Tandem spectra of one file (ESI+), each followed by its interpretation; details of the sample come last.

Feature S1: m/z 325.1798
325.1794[100] C21H25O3+ precursor
307.1688[32] C21H23O2+ loss of H2O
223.1118[30] C16H15O+
241.1220[24] C16H17O2+ loss of C5H8O
83.0497[24] C5H7O+
269.1170[24] C17H17O3+ loss of C4H8
283.1688[21] C19H23O2+ loss of C2H2O
137.0961[21] C9H13O+
195.1169[21] C15H15+
281.1533[20] C19H21O2+ loss of C2H4O
225.1269[20] C16H17O+
85.0289[17] C4H5O2+
265.1618[17]
297.1845[17] C20H25O2+ loss of CO
199.1116[17] C14H15O+
213.1272[17] C15H17O+
207.1168[17] C16H15+
159.0804[16] C11H11O+
279.1738[16] C20H23O+ loss of CH2O2
135.0804[15]
161.0959[15] C11H13O+
173.0960[15] C12H13O+
Which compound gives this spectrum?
Composition C21H25O3+; not identified further. RT 9.3 min.

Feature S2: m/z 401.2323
401.2307[100] C24H33O5+ precursor
99.0445[43] C5H7O2+
149.0961[12]
153.0910[9] C9H13O2+
95.0496[9] C6H7O+
173.0961[8] C12H13O+
205.1222[8] C13H17O2+
93.0704[7] C7H9+
121.1013[6]
135.0804[6]
149.0598[6] C9H9O2+
107.0858[6] C8H11+
121.0650[6] C8H9O+
185.1324[5] C14H17+
131.0856[5] C10H11+
133.1012[5]
229.1222[5] C15H17O2+
119.0857[5] C9H11+
171.1167[5] C13H15+
165.0910[4] C10H13O2+
285.1845[4] C19H25O2+
161.0960[4] C11H13O+
Which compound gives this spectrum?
Composition C24H33O5+; not identified further. RT 9.2 min.

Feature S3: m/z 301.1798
301.1794[100] C19H25O3+ precursor
149.0960[90]
153.0909[78] C9H13O2+
135.0804[63]
147.0803[47] C10H11O+
107.0858[44] C8H11+
95.0495[41] C6H7O+
121.0649[39] C8H9O+
111.0807[38] C7H11O+
205.1221[38] C13H17O2+ loss of C6H8O
121.1013[38]
93.0703[34] C7H9+
199.1116[31] C14H15O+
131.0855[30] C10H11+
283.1688[28] C19H23O2+ loss of H2O
119.0857[27] C9H11+
189.1272[27] C13H17O+
171.1166[26] C13H15+
83.0496[22] C5H7O+
157.1011[21] C12H13+
123.0805[21]
245.1170[20] C15H17O3+ loss of C4H8
Which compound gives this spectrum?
Composition C19H25O3+; not identified further. RT 9.4 min.

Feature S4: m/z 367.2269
179.1066[100] C11H15O2+
367.2267[76] C24H31O3+ precursor
133.1012[56]
135.1168[55] C10H15+
161.0960[53] C11H13O+
107.0858[51] C8H11+
197.1170[44] C11H17O3+
187.1116[43] C13H15O+
143.0855[37] C11H11+
145.1011[35]
95.0496[22] C6H7O+
93.0703[21] C7H9+
123.0806[19]
105.0702[18] C8H9+
211.1116[14] C15H15O+
95.0859[14] C7H11+
121.1013[14]
227.1065[13] C15H15O2+
119.0857[13] C9H11+
171.1167[12] C13H15+
229.1222[12] C15H17O2+
109.0651[12] C7H9O+
What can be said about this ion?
Composition C24H31O3+; not identified further. RT 9.3 min.

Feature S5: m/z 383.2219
383.2217[100] C24H31O4+ precursor
95.0496[82] C6H7O+
153.0910[72] C9H13O2+
109.1015[69] C8H13+
109.0651[66] C7H9O+
199.1117[64] C14H15O+
149.0961[57]
135.0805[56]
119.0857[55] C9H11+
93.0703[54] C7H9+
121.0650[54] C8H9O+
133.1013[54]
187.1117[53] C13H15O+
159.0804[53] C11H11O+
171.1167[52] C13H15+
145.1012[52]
161.0961[50] C11H13O+
157.1012[50] C12H13+
213.1274[49] C15H17O+
107.0859[49] C8H11+
217.1222[49] C14H17O2+
83.0497[47] C5H7O+
Annotation?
Composition C24H31O4+; not identified further. RT 9.4 min.

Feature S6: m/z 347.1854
107.0858[100] C8H11+
205.0858[88] C12H13O3+
107.0494[83] C7H7O+
329.1744[82] C20H25O4+ loss of H2O
289.1430[81] C17H21O4+ loss of C3H6O
347.1848[73] C20H27O5+ precursor
83.0497[66] C5H7O+
125.0961[58] C8H13O+
163.1115[53] C11H15O+
121.1013[46]
149.0960[45]
75.0446[43] C3H7O2+
81.0704[41] C6H9+
119.0857[39] C9H11+
163.0752[39] C10H11O2+
161.0960[38] C11H13O+
93.0703[37] C7H9+
97.0652[36] C6H9O+
135.0804[36]
311.1636[36] C20H23O3+ loss of 2 H2O
121.0649[35] C8H9O+
95.0495[35] C6H7O+
Annotation?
Composition C20H27O5+; not identified further. RT 9.4 min.

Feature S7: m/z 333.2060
153.0909[100] C9H13O2+
121.1013[96]
179.1066[94] C11H15O2+
260.1768[92] C17H24O2+•
149.0961[91]
147.0804[82] C10H11O+
157.1011[75] C12H13+
119.0857[68] C9H11+
105.0702[66] C8H9+
85.0653[63] C5H9O+
107.0858[62] C8H11+
333.2052[59] C20H29O4+ precursor
131.0856[57] C10H11+
175.1117[57] C12H15O+
133.1012[56]
111.0807[56] C7H11O+
83.0497[55] C5H7O+
273.1481[52] C17H21O3+ loss of C3H8O
135.0805[52]
171.1167[48] C13H15+
161.0960[46] C11H13O+
125.0962[46] C8H13O+
Annotation?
Composition C20H29O4+; not identified further. RT 9.3 min.

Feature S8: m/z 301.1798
153.0909[100] C9H13O2+
149.0961[64]
301.1794[61] C19H25O3+ precursor
111.0807[38] C7H11O+
147.0804[36] C10H11O+
135.0804[31]
121.1013[26]
119.0857[24] C9H11+
93.0703[24] C7H9+
95.0496[23] C6H7O+
107.0858[22] C8H11+
131.0856[22] C10H11+
121.0649[21] C8H9O+
199.1117[20] C14H15O+
205.1222[20] C13H17O2+ loss of C6H8O
283.1688[19] C19H23O2+ loss of H2O
125.0962[17] C8H13O+
171.1167[17] C13H15+
157.1011[17] C12H13+
83.0497[15] C5H7O+
95.0860[12] C7H11+
105.0702[11] C8H9+
Identity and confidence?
Composition C19H25O3+; not identified further. RT 9.3 min.

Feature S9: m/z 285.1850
285.1840[100] C19H25O2+ precursor
95.0496[88] C6H7O+
183.1167[40] C14H15+
149.0961[37]
133.1012[29]
201.1273[28] C14H17O+ loss of C5H8O
189.1273[28] C13H17O+ loss of C6H8O
119.0857[26] C9H11+
131.0855[26] C10H11+
175.1117[24] C12H15O+
229.1225[23] C15H17O2+ loss of C4H8
123.0805[22]
155.0854[22] C12H11+
197.1324[21] C15H17+ loss of C4H8O2
171.1167[21] C13H15+
105.0702[19] C8H9+
159.1167[19] C12H15+
121.1013[19]
161.0960[19] C11H13O+
137.0961[19] C9H13O+
173.1324[18] C13H17+
211.1117[18] C15H15O+ loss of C4H10O
Which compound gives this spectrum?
Composition C19H25O2+; not identified further. RT 9.4 min.

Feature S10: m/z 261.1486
203.1066[100] C13H15O2+ loss of C3H6O
157.1012[53] C12H13+
261.1482[28] C16H21O3+ precursor
143.0855[20] C11H11+
243.1378[19] C16H19O2+ loss of H2O
201.1274[12] C14H17O+ loss of C2H4O2
159.1168[10] C12H15+
197.1325[9] C15H17+ loss of CH2O2 + H2O
215.1429[8] C15H19O+ loss of CH2O2
185.0961[8] C13H13O+ loss of C3H8O2
200.0818[8]
174.1026[7]
183.1168[7] C14H15+ loss of C2H6O3
145.1012[6]
95.0496[5] C6H7O+
137.0961[5] C9H13O+
119.0857[5] C9H11+
131.0856[5] C10H11+
173.1324[5] C13H17+ loss of C3H4O3
191.1066[5] C12H15O2+ loss of C4H6O
142.0777[4]
173.0961[4] C12H13O+ loss of C4H8O2
What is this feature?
Composition C16H21O3+; not identified further. RT 9.4 min.

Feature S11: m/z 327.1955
327.1949[100] C21H27O3+ precursor
211.1117[30] C15H15O+
309.1842[26] C21H25O2+ loss of H2O
225.1274[23] C16H17O+
157.1011[22] C12H13+
95.0496[20] C6H7O+
137.0961[19] C9H13O+
119.0857[19] C9H11+
227.1427[18] C16H19O+
145.1011[18]
175.0753[17] C11H11O2+
143.0855[17] C11H11+
161.0960[17] C11H13O+
173.0961[16] C12H13O+
171.1167[16] C13H15+
183.1168[15] C14H15+
197.1325[15] C15H17+
131.0856[15] C10H11+
163.1116[15] C11H15O+
83.0497[14] C5H7O+
109.1014[14] C8H13+
121.1013[14]
Identity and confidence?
Composition C21H27O3+; not identified further. RT 9.4 min.

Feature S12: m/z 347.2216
107.0858[100] C8H11+
167.1065[86] C10H15O2+
131.0855[58] C10H11+
163.1116[44] C11H15O+
149.0960[41]
119.0857[39] C9H11+
147.0804[39] C10H11O+
125.0962[33] C8H13O+
171.1166[20] C13H15+
91.0546[19] C7H7+
153.0909[19] C9H13O2+
139.1116[19] C9H15O+
199.1116[18] C14H15O+
157.1011[18] C12H13+
111.0807[18] C7H11O+
181.1222[17] C11H17O2+
135.0804[17]
150.1038[15] C10H14O+•
179.1065[14] C11H15O2+
105.0702[13] C8H9+
161.0960[13] C11H13O+
83.0496[12] C5H7O+
What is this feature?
Ion C21H31O4+, likely [M+H]+ of C21H30O4; structure open. RT 9.3 min.

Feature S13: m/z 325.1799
325.1789[100] C21H25O3+ precursor
241.1221[40] C16H17O2+ loss of C5H8O
223.1118[32] C16H15O+
269.1172[26] C17H17O3+ loss of C4H8
83.0497[26] C5H7O+
195.1169[25] C15H15+
207.1169[25] C16H15+
307.1682[24]
297.1845[22] C20H25O2+ loss of CO
159.0804[21] C11H11O+
225.1273[20] C16H17O+
143.0855[20] C11H11+
199.1117[19] C14H15O+
135.0805[19]
137.0961[18] C9H13O+
213.1273[16] C15H17O+
123.0806[15]
173.0961[15] C12H13O+
279.1736[15] C20H23O+ loss of CH2O2
95.0496[15] C6H7O+
109.1015[14] C8H13+
119.0858[14] C9H11+
Identity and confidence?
Composition C21H25O3+; not identified further. RT 9.4 min.

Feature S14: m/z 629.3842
149.0961[100]
133.1012[72]
119.0858[68] C9H11+
171.1168[61] C13H15+
121.1014[60]
257.1032[55]
157.1012[55] C12H13+
107.0859[53] C8H11+
296.1265[53]
95.0496[52] C6H7O+
145.1012[51]
153.0909[50] C9H13O2+
105.0702[50] C8H9+
195.1169[49] C15H15+
213.1274[47] C15H17O+
83.0497[46] C5H7O+
161.0960[45] C11H13O+
189.1274[45] C13H17O+
147.0804[43] C10H11O+
93.0704[43] C7H9+
183.1169[43] C14H15+
137.0961[42] C9H13O+
Best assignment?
Ion C40H53O6+, likely [M+H]+ of C40H52O6; structure open. Likely class: Prenol lipids. RT 9.4 min.

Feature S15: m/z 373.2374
123.0441[100] C7H7O2+
157.1011[72] C12H13+
205.1221[66] C13H17O2+
173.0960[54] C12H13O+
175.1116[53] C12H15O+
187.1115[52] C13H15O+
95.0495[49] C6H7O+
145.1010[47]
341.2102[42] C22H29O3+ loss of CH4O
373.2374[40] C23H33O4+ precursor
159.0803[40] C11H11O+
159.1166[38] C12H15+
83.0496[37] C5H7O+
149.0960[36]
75.0446[31] C3H7O2+
203.1064[30] C13H15O2+
119.0493[30] C8H7O+
189.1271[29] C13H17O+
229.1220[28] C15H17O2+
225.1269[27] C16H17O+
97.0288[26] C5H5O2+
299.1271[26]
Best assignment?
Composition C23H33O4+; not identified further. RT 9.3 min.

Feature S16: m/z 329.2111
329.2103[100] C21H29O3+ precursor
163.1116[81] C11H15O+
119.0857[58] C9H11+
311.1999[48] C21H27O2+ loss of H2O
209.1324[42] C16H17+
93.0703[41] C7H9+
133.1012[39]
311.1633[39]
157.1011[39] C12H13+
121.1013[38]
145.1011[37]
107.0858[36] C8H11+
137.0960[34] C9H13O+
105.0702[33] C8H9+
161.0960[33] C11H13O+
109.1014[30] C8H13+
195.1167[30] C15H15+
83.0497[29] C5H7O+
121.0649[29] C8H9O+
171.1167[28] C13H15+
173.0961[28] C12H13O+
143.0855[28] C11H11+
Best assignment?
Composition C21H29O3+; not identified further. RT 9.3 min.

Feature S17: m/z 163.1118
131.0855[100] C10H11+ loss of CH4O
163.1116[35] C11H15O+ precursor
91.0547[24] C7H7+ loss of C4H8O
135.0804[9]
121.0649[9] C8H9O+ loss of C3H6
129.0700[8] C10H9+ loss of CH6O
105.0702[7] C8H9+ loss of C3H6O
116.0623[7]
133.1011[5]
107.0858[2]
148.0881[2]
145.1011[2]
115.0544[2]
Annotation?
Composition C11H15O+; not identified further. RT 9.3 min.

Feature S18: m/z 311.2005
311.1995[100] C21H27O2+ precursor
121.0650[74] C8H9O+
95.0496[56] C6H7O+
145.1012[45]
93.0703[42] C7H9+
121.1013[40]
137.0961[40] C9H13O+
209.1324[38] C16H17+
119.0857[37] C9H11+
157.1011[34] C12H13+
105.0702[30] C8H9+
143.0855[28] C11H11+
109.1015[27] C8H13+
227.1427[27] C16H19O+ loss of C5H8O
107.0858[26] C8H11+
237.1288[25]
195.1169[25] C15H15+
91.0547[25] C7H7+
173.0961[24] C12H13O+
211.1119[23] C15H15O+
265.1775[23]
83.0497[23] C5H7O+
What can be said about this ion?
Composition C21H27O2+; not identified further. RT 9.4 min.

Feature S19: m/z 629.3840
149.0961[100]
119.0857[70] C9H11+
133.1012[65]
95.0496[53] C6H7O+
121.1014[51]
105.0702[51] C8H9+
151.1117[51] C10H15O+
137.0961[51] C9H13O+
145.1012[49]
83.0497[48] C5H7O+
107.0859[47] C8H11+
171.1168[46] C13H15+
157.1012[46] C12H13+
189.1274[43] C13H17O+
161.0961[43] C11H13O+
143.0856[43] C11H11+
135.0805[42]
159.0805[41] C11H11O+
93.0704[40] C7H9+
131.0856[40] C10H11+
187.1117[37] C13H15O+
207.1171[37] C16H15+
What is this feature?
Composition C40H53O6+; not identified further. Likely class: Prenol lipids. RT 9.3 min.

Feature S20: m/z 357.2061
357.2058[100] C22H29O4+ precursor
75.0447[54] C3H7O2+
325.1797[45] C21H25O3+ loss of CH4O
101.0601[41] C5H9O2+
149.0961[39]
83.0497[39] C5H7O+
137.0961[31] C9H13O+
265.1585[30] C19H21O+ loss of C3H8O3
161.0960[28] C11H13O+
339.1952[27] C22H27O3+ loss of H2O
283.1695[26] C19H23O2+ loss of C3H6O2
223.1118[26] C16H15O+
307.1692[25] C21H23O2+ loss of CH6O2
135.0804[24]
119.0857[22] C9H11+
173.0961[21] C12H13O+
195.1169[21] C15H15+
241.1225[21] C16H17O2+
213.1272[21] C15H17O+
165.0910[21] C10H13O2+
121.1013[20]
159.0804[20] C11H11O+
What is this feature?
Composition C22H29O4+; not identified further. RT 9.3 min.

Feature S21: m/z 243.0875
243.0873[100] C12H11N4O2+ precursor
172.0867[16] C10H10N3+ loss of C2HNO2
216.0766[15] C11H10N3O2+ loss of HCN
200.0817[5] C11H10N3O+ loss of HNCO
198.0659[3] C11H8N3O+ loss of CH3NO
190.0972[1]
145.0757[1]
218.0922[1]
What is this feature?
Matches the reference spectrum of lumichrome. Formula C12H10N4O2, ion [M+H]+, structure [nH]1c(=O)[nH]c2nc3cc(C)c(C)cc3nc2c1=O. Class: Organoheterocyclic compounds / Pteridines and derivatives. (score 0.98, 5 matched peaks). RT 9.4 min.

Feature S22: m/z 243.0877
243.0875[100] C12H11N4O2+ precursor
172.0868[17] C10H10N3+ loss of C2HNO2
216.0767[16] C11H10N3O2+ loss of HCN
200.0818[5] C11H10N3O+ loss of HNCO
198.0660[3] C11H8N3O+ loss of CH3NO
190.0973[1]
159.0803[1]
131.0856[1]
145.0759[1]
133.1012[1]
218.0925[1]
173.0961[1]
Best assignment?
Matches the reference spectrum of lumichrome. Formula C12H10N4O2, ion [M+H]+, structure Cc1cc2nc3[nH]c(=O)[nH]c(=O)c3nc2cc1C. (Organoheterocyclic compounds / Pteridines and derivatives). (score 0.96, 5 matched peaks). RT 9.3 min.

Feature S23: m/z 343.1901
343.1889[100] C21H27O4+ precursor
325.1794[34] C21H25O3+ loss of H2O
173.0960[13] C12H13O+
137.0960[13] C9H13O+
161.0959[13] C11H13O+
149.0960[11]
279.1740[11] C20H23O+ loss of CH2O2 + H2O
251.1428[11] C18H19O+ loss of C3H8O3
297.1841[10] C20H25O2+ loss of CH2O2
109.1014[9] C8H13+
159.0803[9] C11H11O+
307.1688[9] C21H23O2+ loss of 2 H2O
187.1115[8] C13H15O+
135.0804[8]
147.0802[8] C10H11O+
83.0496[8] C5H7O+
241.1220[8] C16H17O2+
189.0908[8] C12H13O2+
109.0650[8] C7H9O+
119.0856[8] C9H11+
163.0752[8] C10H11O2+
95.0495[7] C6H7O+
Which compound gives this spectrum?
Composition C21H27O4+; not identified further. RT 9.3 min.

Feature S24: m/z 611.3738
133.1012[100]
149.0961[91]
611.3799[61] C40H51O5+ precursor
119.0857[54] C9H11+
95.0496[51] C6H7O+
121.1013[49]
157.1011[45] C12H13+
211.1119[44] C15H15O+
171.1167[44] C13H15+
145.1012[42]
107.0859[42] C8H11+
135.0804[40]
83.0497[39] C5H7O+
153.0910[38]
105.0702[37] C8H9+
189.1274[37] C13H17O+
137.0961[35] C9H13O+
131.0856[35] C10H11+
93.0704[34] C7H9+
173.0962[33] C12H13O+
593.3633[33]
161.0961[33] C11H13O+
Identity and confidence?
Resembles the [M+H]+ spectrum of Astaxanthin (CC(C=CC=C(C)C=CC1C(C)C(=O)C(=O)CC1(C)C)=CC=CC=C(C)C=CC=C(C)C=CC1C(C)C(=O)C(=O)CC1(C)C, m/z 597.3938); the precursor differs by +O -H2. Likely C40H50O5, observed as [M+H]+. Treat the relationship as a lead only. RT 9.4 min.

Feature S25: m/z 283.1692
283.1688[100] C19H23O2+ precursor
199.1118[48] C14H15O+ loss of C5H8O
109.1015[44] C8H13+
171.1168[28] C13H15+
195.1169[17] C15H15+ loss of C4H8O2
83.0498[16] C5H7O+
255.1743[16] C18H23O+ loss of CO
157.1013[16] C12H13+
237.1848[13]
213.1275[12] C15H17O+ loss of C4H6O
265.1587[11] C19H21O+ loss of H2O
181.1012[11] C14H13+
237.1632[11] C18H21+ loss of CH2O2
149.0962[10]
125.0963[10] C8H13O+
241.1584[9] C17H21O+ loss of C2H2O
227.1068[9] C15H15O2+ loss of C4H8
219.1744[9]
95.0860[9] C7H11+
223.1483[9] C17H19+ loss of C2H4O2
119.0858[7] C9H11+
143.0855[7] C11H11+
Annotation?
Composition C19H23O2+; not identified further. RT 9.3 min.

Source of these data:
Study organism: Bacillariophyta
Mass spectrometer: Q Exactive
Preparation in this study: Culture extracts concentrated by PPL solid-phase extraction; analysed on a Q Exactive LC-MS.
Extract: PPL solid-phase extraction
Dataset: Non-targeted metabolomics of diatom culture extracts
